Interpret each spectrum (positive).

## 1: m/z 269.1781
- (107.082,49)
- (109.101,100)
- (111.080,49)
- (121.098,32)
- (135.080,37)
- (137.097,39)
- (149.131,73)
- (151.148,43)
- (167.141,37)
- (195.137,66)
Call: Peaks explained: 149.131 C11H17+, 109.101 C8H13+. Composition C15H25O4+; not identified further. (p = 0.99). Observed at 3.8 min.

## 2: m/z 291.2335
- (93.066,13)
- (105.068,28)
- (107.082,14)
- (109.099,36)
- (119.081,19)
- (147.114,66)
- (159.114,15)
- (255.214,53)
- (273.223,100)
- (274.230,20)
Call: Composition C19H31O2+; not identified further. (p = 1.00). Observed at 4.6 min.
Chance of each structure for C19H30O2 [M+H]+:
androst-5-en-3beta,17beta-diol, CC12CCC(O)CC1=CCC1C2CCC2(C)C(O)CCC12 (0.26)
3-Hydroxyandrostan-16-one, CC12CCC3C(CCC4CC(O)CCC43C)C1CC(=O)C2 (0.11)
Androsterone, CC12CCC3C(CCC4CC(O)CCC43C)C1CCC2=O (0.11)
none of these (0.52)

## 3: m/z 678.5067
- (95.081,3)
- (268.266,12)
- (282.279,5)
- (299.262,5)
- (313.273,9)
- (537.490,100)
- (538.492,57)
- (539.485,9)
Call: PE 31:0, C36H72NO8P, [M+H]+; phosphatidylethanolamine by its class-specific fragments. Sum composition; the individual chains are not resolved. Observed at 5.7 min.

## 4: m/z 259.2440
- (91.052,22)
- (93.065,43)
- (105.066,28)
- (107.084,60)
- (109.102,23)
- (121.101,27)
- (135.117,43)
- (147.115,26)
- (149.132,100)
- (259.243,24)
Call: Composition C19H31+; not identified further. (p = 1.00). Observed at 6.0 min.

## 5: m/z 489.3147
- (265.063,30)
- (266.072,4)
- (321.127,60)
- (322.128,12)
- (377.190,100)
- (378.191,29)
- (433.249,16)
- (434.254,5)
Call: Assigned ions: 377.190 C21H30O4P+, 321.127 C17H22O4P+. Likely formula C29H45O4P ([M+H]+, ion C29H46O4P+). (p = 0.96). Observed at 6.1 min.
Chance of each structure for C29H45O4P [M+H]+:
bis(2,4-ditert-butylphenyl) methyl phosphate, COP(=O)(Oc1ccc(C(C)(C)C)cc1C(C)(C)C)Oc1ccc(C(C)(C)C)cc1C(C)(C)C (0.30)
Cc1cc(C(C)(C)C)c(OP(=O)(O)Oc2ccc(C(C)(C)C)cc2C(C)(C)C)c(C(C)(C)C)c1 (in silico) (0.08)
none of these (0.62)

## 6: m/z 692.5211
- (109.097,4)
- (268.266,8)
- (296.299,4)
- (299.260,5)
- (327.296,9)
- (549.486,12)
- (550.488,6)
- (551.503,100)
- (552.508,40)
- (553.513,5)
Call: Composition C37H75NO8P+; not identified further. Likely class: Glycerophospholipids. (p = 1.00). Observed at 9.6 min.

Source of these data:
Mass spectrometer: microTOF LC
Study design: Extracts of Streptomyces sp. QL37 wild type, lug gene mutants and strains with lug genes expressed from an ermE promoter were grown on MM and R5 media and analysed alongside media controls and a lugdunomycin standard. The design tests the role of lug genes in lugdunomycin production.
Preparation in this study: Culture extracts diluted 1:10 and analysed by microTOF LC-MS; media controls diluted 1:10 or 1:100.
Sample metadata: medium: minimal medium (MM); run type: medium control
Title: Streptomyces species QL37 standards
MassIVE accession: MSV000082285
